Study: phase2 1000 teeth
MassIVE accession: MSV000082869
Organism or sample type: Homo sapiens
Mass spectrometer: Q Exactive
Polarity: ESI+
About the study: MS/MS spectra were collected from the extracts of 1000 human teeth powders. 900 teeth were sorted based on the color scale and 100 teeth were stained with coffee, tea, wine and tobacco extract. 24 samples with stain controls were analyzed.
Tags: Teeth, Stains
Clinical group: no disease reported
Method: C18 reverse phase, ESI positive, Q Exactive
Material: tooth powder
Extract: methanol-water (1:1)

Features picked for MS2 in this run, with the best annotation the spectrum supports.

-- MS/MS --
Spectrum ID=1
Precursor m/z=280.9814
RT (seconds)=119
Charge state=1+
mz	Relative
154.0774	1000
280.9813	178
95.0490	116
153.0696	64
No confident match or formula.

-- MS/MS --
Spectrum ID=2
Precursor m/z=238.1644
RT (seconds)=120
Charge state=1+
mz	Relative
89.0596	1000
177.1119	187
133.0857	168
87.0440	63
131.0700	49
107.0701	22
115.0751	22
Composition C10H24NO5+; not identified further.
Peak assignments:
- 87.0440 C4H7O2+ (C6H17NO3 lost)
- 89.0596 C4H9O2+ (C6H15NO3 lost)
- 133.0857 C6H13O3+ (C4H11NO2 lost)
- 177.1119 C8H17O4+ (C2H7NO lost)

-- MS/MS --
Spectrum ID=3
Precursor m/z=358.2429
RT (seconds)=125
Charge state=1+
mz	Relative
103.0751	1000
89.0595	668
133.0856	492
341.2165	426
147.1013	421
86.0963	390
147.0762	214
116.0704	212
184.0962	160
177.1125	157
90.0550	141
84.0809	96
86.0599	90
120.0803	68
Composition C15H36NO8+; not identified further.
Peak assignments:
- 89.0595 C4H9O2+
- 103.0751 C5H11O2+
- 133.0856 C6H13O3+
- 147.1013 C7H15O3+
- 177.1125 C8H17O4+ (C7H19NO4 lost)
- 184.0962 C9H14NO3+ (C6H22O5 lost)
- 341.2165 C15H33O8+ (NH3 lost)

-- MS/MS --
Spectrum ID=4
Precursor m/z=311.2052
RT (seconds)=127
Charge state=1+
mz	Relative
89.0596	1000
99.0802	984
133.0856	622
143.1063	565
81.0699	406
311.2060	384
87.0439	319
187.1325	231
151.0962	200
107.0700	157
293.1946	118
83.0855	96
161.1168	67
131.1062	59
C14H31O7+; most likely C14H30O7 as [M+H]+. No structure assigned.
Peak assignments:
- 81.0699 C6H9+
- 83.0855 C6H11+
- 87.0439 C4H7O2+
- 89.0596 C4H9O2+
- 99.0802 C6H11O+
- 107.0700 C4H11O3+
- 131.1062 C7H15O2+ (C7H16O5 lost)
- 133.0856 C6H13O3+ (C8H18O4 lost)
- 143.1063 C8H15O2+ (C6H16O5 lost)
- 151.0962 C6H15O4+ (C8H16O3 lost)
- 161.1168 C8H17O3+ (C6H14O4 lost)
- 293.1946 C14H29O6+ (H2O lost)
- 311.2060 C14H31O7+ (precursor)

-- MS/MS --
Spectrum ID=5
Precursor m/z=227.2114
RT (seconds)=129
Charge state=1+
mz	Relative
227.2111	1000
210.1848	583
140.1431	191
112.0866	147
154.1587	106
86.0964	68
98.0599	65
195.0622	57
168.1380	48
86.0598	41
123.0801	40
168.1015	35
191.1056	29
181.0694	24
C13H27N2O+; most likely C13H26N2O as [M+H]+. No structure assigned.
Peak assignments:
- 86.0598 C4H8NO+ (C9H19N lost)
- 86.0964 C5H12N+ (C8H15NO lost)
- 98.0599 C5H8NO+ (C8H19N lost)
- 123.0801 C8H11O+ (C5H16N2 lost)
- 140.1431 C9H18N+ (C4H9NO lost)
- 154.1587 C10H20N+ (C3H7NO lost)
- 168.1380 C10H18NO+ (C3H9N lost)
- 210.1848 C13H24NO+ (NH3 lost)
- 227.2111 C13H27N2O+ (precursor)

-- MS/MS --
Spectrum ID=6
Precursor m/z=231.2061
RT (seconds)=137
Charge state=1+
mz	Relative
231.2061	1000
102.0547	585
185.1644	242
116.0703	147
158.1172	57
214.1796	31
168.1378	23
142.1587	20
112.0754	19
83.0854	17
Composition C12H27N2O2+; not identified further.
Peak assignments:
- 102.0547 C4H8NO2+ (C8H19N lost)
- 116.0703 C5H10NO2+ (C7H17N lost)
- 158.1172 C8H16NO2+ (C4H11N lost)
- 185.1644 C10H21N2O+ (C2H6O lost)
- 214.1796 C12H24NO2+ (NH3 lost)
- 231.2061 C12H27N2O2+ (precursor)

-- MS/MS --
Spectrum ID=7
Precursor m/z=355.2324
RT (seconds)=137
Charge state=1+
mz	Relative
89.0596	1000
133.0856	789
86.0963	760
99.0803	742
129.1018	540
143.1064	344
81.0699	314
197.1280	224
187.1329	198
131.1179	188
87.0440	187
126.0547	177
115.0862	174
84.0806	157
Best formula C17H30N4O4 as [M+H]+; not identified further.
Peak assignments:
- 81.0699 C6H9+
- 84.0806 C5H10N+
- 86.0963 C5H12N+
- 87.0440 C4H7O2+
- 99.0803 C6H11O+
- 115.0862 C5H11N2O+
- 126.0547 C6H8NO2+
- 129.1018 C6H13N2O+
- 131.1179 C6H15N2O+
- 143.1064 C8H15O2+
- 187.1329 C10H19O3+ (C7H12N4O lost)
- 197.1280 C10H17N2O2+ (C7H14N2O2 lost)

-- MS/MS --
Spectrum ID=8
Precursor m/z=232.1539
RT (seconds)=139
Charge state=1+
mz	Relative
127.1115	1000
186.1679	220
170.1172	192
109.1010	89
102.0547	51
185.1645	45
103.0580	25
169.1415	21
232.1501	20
Composition C11H22NO4+; not identified further. Likely class: Carboxylic acids and derivatives.
Peak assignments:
- 102.0547 C4H8NO2+ (C7H14O2 lost)
- 109.1010 C8H13+ (C3H9NO4 lost)
- 127.1115 C8H15O+ (C3H7NO3 lost)
- 170.1172 C9H16NO2+ (C2H6O2 lost)

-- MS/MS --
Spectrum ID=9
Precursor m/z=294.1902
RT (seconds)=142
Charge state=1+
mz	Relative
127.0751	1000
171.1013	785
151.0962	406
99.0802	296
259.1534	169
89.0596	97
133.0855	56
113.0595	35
C13H28NO6+; most likely C13H24O6 as [M+NH4]+. No structure assigned.
Peak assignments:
- 89.0596 C4H9O2+
- 99.0802 C6H11O+ (C7H17NO5 lost)
- 127.0751 C7H11O2+ (C6H17NO4 lost)
- 133.0855 C6H13O3+ (C7H15NO3 lost)
- 151.0962 C6H15O4+ (C7H13NO2 lost)
- 259.1534 C13H23O5+ (H2O + NH3 lost)
Candidates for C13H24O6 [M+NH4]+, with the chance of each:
- 17% CC(=O)CCCCC(=O)OCCOCCOCCO (in silico)
- 83% other

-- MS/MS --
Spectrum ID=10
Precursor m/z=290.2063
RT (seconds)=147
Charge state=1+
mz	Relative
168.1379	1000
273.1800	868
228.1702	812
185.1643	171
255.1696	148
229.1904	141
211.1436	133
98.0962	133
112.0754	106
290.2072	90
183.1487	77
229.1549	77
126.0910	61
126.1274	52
Composition C13H28N3O4+; not identified further. Likely class: Carboxylic acids and derivatives.
Peak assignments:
- 98.0962 C6H12N+ (C7H16N2O4 lost)
- 112.0754 C6H10NO+ (C7H18N2O3 lost)
- 126.0910 C7H12NO+ (C6H16N2O3 lost)
- 126.1274 C8H16N+ (C5H12N2O4 lost)
- 168.1379 C10H18NO+ (C3H10N2O3 lost)
- 183.1487 C10H19N2O+ (C3H9NO3 lost)
- 185.1643 C10H21N2O+ (C3H7NO3 lost)
- 211.1436 C11H19N2O2+ (C2H9NO2 lost)
- 228.1702 C11H22N3O2+ (C2H6O2 lost)
- 229.1549 C11H21N2O3+ (C2H7NO lost)
- 229.1904 C12H25N2O2+ (CH3NO2 lost)
- 255.1696 C13H23N2O3+ (H2O + NH3 lost)
- 273.1800 C13H25N2O4+ (NH3 lost)
- 290.2072 C13H28N3O4+ (precursor)

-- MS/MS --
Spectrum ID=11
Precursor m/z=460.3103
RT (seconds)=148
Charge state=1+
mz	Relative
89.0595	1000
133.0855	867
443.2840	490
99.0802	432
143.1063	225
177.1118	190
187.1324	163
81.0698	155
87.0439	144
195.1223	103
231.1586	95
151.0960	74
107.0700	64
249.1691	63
C20H46NO10+; most likely C20H42O10 as [M+NH4]+. No structure assigned. Likely class: Organooxygen compounds.
Peak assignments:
- 81.0698 C6H9+
- 87.0439 C4H7O2+
- 89.0595 C4H9O2+
- 99.0802 C6H11O+
- 107.0700 C4H11O3+
- 133.0855 C6H13O3+
- 143.1063 C8H15O2+
- 151.0960 C6H15O4+
- 177.1118 C8H17O4+
- 187.1324 C10H19O3+
- 195.1223 C8H19O5+
- 231.1586 C12H23O4+
- 249.1691 C12H25O5+
- 443.2840 C20H43O10+ (NH3 lost)

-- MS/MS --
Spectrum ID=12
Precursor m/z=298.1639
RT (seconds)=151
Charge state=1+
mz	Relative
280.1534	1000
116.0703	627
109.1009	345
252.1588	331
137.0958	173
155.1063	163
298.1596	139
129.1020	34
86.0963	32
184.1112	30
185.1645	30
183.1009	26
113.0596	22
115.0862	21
C15H24NO5+; most likely C15H23NO5 as [M+H]+. No structure assigned. Likely class: Carboxylic acids and derivatives.
Peak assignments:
- 109.1009 C8H13+ (C7H11NO5 lost)
- 116.0703 C5H10NO2+ (C10H14O3 lost)
- 137.0958 C9H13O+ (C6H11NO4 lost)
- 155.1063 C9H15O2+ (C6H9NO3 lost)
- 252.1588 C14H22NO3+ (CH2O2 lost)
- 280.1534 C15H22NO4+ (H2O lost)
Candidates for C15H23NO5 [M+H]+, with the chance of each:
- 15% CC1(C(=O)N2CCCC2C(=O)O)CCC(C(=O)O)C1(C)C
- 13% CC1(C(=O)O)CCC(C(=O)N2CCCC2C(=O)O)C1(C)C (in silico)
- 72% other

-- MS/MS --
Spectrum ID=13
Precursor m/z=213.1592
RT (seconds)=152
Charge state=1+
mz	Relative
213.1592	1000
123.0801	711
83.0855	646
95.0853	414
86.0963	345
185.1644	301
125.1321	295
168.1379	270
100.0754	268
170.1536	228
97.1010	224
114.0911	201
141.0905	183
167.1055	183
C11H21N2O2+; most likely C11H20N2O2 as [M+H]+. No structure assigned.
Peak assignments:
- 83.0855 C6H11+ (C5H10N2O2 lost)
- 86.0963 C5H12N+ (C6H9NO2 lost)
- 95.0853 C7H11+ (C4H10N2O2 lost)
- 97.1010 C7H13+ (C4H8N2O2 lost)
- 100.0754 C5H10NO+ (C6H11NO lost)
- 114.0911 C6H12NO+ (C5H9NO lost)
- 123.0801 C8H11O+ (C3H10N2O lost)
- 125.1321 C9H17+ (C2H4N2O2 lost)
- 141.0905 C8H13O2+ (C3H8N2 lost)
- 167.1055 C10H15O2+ (CH6N2 lost)
- 168.1379 C10H18NO+ (CH3NO lost)
- 170.1536 C10H20NO+ (HNCO lost)
- 185.1644 C10H21N2O+ (CO lost)
- 213.1592 C11H21N2O2+ (precursor)

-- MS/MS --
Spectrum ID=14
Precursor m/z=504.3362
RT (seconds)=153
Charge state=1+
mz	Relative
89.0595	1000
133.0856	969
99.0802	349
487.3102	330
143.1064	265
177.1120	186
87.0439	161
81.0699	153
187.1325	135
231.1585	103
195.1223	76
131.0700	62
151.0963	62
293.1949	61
C22H50NO11+; most likely C22H46O11 as [M+NH4]+. No structure assigned. Likely class: Organooxygen compounds.
Peak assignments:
- 81.0699 C6H9+
- 87.0439 C4H7O2+
- 89.0595 C4H9O2+
- 99.0802 C6H11O+
- 131.0700 C6H11O3+
- 133.0856 C6H13O3+
- 143.1064 C8H15O2+
- 151.0963 C6H15O4+
- 177.1120 C8H17O4+
- 187.1325 C10H19O3+
- 195.1223 C8H19O5+
- 231.1585 C12H23O4+
- 487.3102 C22H47O11+ (NH3 lost)

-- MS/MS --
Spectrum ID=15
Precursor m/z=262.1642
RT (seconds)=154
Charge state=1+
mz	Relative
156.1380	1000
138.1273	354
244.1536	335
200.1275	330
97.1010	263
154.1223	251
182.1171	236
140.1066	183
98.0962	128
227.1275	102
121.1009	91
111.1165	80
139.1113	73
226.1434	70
Composition C12H24NO5+; not identified further.
Peak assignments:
- 97.1010 C7H13+ (C5H11NO5 lost)
- 98.0962 C6H12N+ (C6H12O5 lost)
- 111.1165 C8H15+ (C4H9NO5 lost)
- 121.1009 C9H13+ (C3H11NO5 lost)
- 138.1273 C9H16N+ (C3H8O5 lost)
- 139.1113 C9H15O+ (C3H9NO4 lost)
- 140.1066 C8H14NO+ (C4H10O4 lost)
- 154.1223 C9H16NO+ (C3H8O4 lost)
- 156.1380 C9H18NO+ (C3H6O4 lost)
- 182.1171 C10H16NO2+ (C2H8O3 lost)
- 200.1275 C10H18NO3+ (C2H6O2 lost)
- 226.1434 C12H20NO3+ (2 H2O lost)
- 227.1275 C12H19O4+ (H2O + NH3 lost)
- 244.1536 C12H22NO4+ (H2O lost)

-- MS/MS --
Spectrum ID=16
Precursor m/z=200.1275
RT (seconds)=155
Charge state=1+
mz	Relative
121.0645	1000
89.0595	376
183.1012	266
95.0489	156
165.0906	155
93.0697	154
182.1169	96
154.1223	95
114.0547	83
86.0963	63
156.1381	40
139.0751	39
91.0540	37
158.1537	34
Composition C10H18NO3+; not identified further. Possibly an in-source product of 15.
Peak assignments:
- 89.0595 C4H9O2+ (C6H9NO lost)
- 93.0697 C7H9+ (C3H9NO3 lost)
- 95.0489 C6H7O+ (C4H11NO2 lost)
- 121.0645 C8H9O+ (C2H9NO2 lost)
- 154.1223 C9H16NO+ (CH2O2 lost)
- 165.0906 C10H13O2+ (H2O + NH3 lost)
- 182.1169 C10H16NO2+ (H2O lost)
- 183.1012 C10H15O3+ (NH3 lost)

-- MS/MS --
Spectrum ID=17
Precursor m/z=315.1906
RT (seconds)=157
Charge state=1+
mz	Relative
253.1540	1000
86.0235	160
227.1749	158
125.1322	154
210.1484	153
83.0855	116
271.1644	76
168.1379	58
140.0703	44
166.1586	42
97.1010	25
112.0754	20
C15H27N2O5+; most likely C15H26N2O5 as [M+H]+. No structure assigned.
Peak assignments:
- 83.0855 C6H11+
- 86.0235 C3H4NO2+
- 125.1322 C9H17+ (C6H10N2O5 lost)
- 140.0703 C7H10NO2+ (C8H17NO3 lost)
- 166.1586 C11H20N+ (C4H7NO5 lost)
- 168.1379 C10H18NO+ (C5H9NO4 lost)
- 210.1484 C12H20NO2+ (C3H7NO3 lost)
- 227.1749 C12H23N2O2+ (C3H4O3 lost)
- 253.1540 C13H21N2O3+ (C2H6O2 lost)
- 271.1644 C13H23N2O4+ (C2H4O lost)

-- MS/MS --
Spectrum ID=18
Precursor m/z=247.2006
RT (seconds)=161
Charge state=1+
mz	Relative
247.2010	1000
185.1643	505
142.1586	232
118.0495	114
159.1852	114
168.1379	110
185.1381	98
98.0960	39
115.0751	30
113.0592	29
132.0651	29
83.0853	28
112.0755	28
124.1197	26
Composition C12H27N2O3+; not identified further. Likely class: Carboxylic acids and derivatives.
Peak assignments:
- 83.0853 C6H11+ (C6H16N2O3 lost)
- 98.0960 C6H12N+ (C6H15NO3 lost)
- 112.0755 C6H10NO+ (C6H17NO2 lost)
- 113.0592 C6H9O2+ (C6H18N2O lost)
- 115.0751 C6H11O2+ (C6H16N2O lost)
- 118.0495 C4H8NO3+ (C8H19N lost)
- 132.0651 C5H10NO3+ (C7H17N lost)
- 142.1586 C9H20N+ (C3H7NO3 lost)
- 159.1852 C9H23N2+ (C3H4O3 lost)
- 168.1379 C10H18NO+ (C2H9NO2 lost)
- 185.1643 C10H21N2O+ (C2H6O2 lost)
- 247.2010 C12H27N2O3+ (precursor)

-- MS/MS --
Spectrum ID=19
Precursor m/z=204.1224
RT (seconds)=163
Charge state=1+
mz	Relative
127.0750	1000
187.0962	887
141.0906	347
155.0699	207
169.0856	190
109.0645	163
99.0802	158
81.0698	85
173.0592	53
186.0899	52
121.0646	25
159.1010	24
Composition C9H18NO4+; not identified further.
Peak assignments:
- 81.0698 C6H9+ (C3H9NO4 lost)
- 99.0802 C6H11O+ (C3H7NO3 lost)
- 109.0645 C7H9O+ (C2H9NO3 lost)
- 127.0750 C7H11O2+ (C2H7NO2 lost)
- 141.0906 C8H13O2+ (CH5NO2 lost)
- 155.0699 C8H11O3+ (CH7NO lost)
- 169.0856 C9H13O3+ (H2O + NH3 lost)
- 187.0962 C9H15O4+ (NH3 lost)

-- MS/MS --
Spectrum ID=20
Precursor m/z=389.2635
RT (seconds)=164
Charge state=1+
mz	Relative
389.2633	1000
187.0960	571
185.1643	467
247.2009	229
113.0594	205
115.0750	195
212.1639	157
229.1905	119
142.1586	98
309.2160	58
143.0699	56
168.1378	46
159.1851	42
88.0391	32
Tentative composition C19H37N2O6+.
Peak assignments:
- 88.0391 C3H6NO2+
- 113.0594 C6H9O2+
- 115.0750 C6H11O2+
- 142.1586 C9H20N+
- 143.0699 C7H11O3+
- 159.1851 C9H23N2+
- 168.1378 C10H18NO+
- 185.1643 C10H21N2O+
- 187.0960 C9H15O4+
- 212.1639 C12H22NO2+ (C7H15NO4 lost)
- 229.1905 C12H25N2O2+ (C7H12O4 lost)
- 247.2009 C12H27N2O3+ (C7H10O3 lost)
- 309.2160 C17H29N2O3+ (C2H8O3 lost)
- 389.2633 C19H37N2O6+ (precursor)
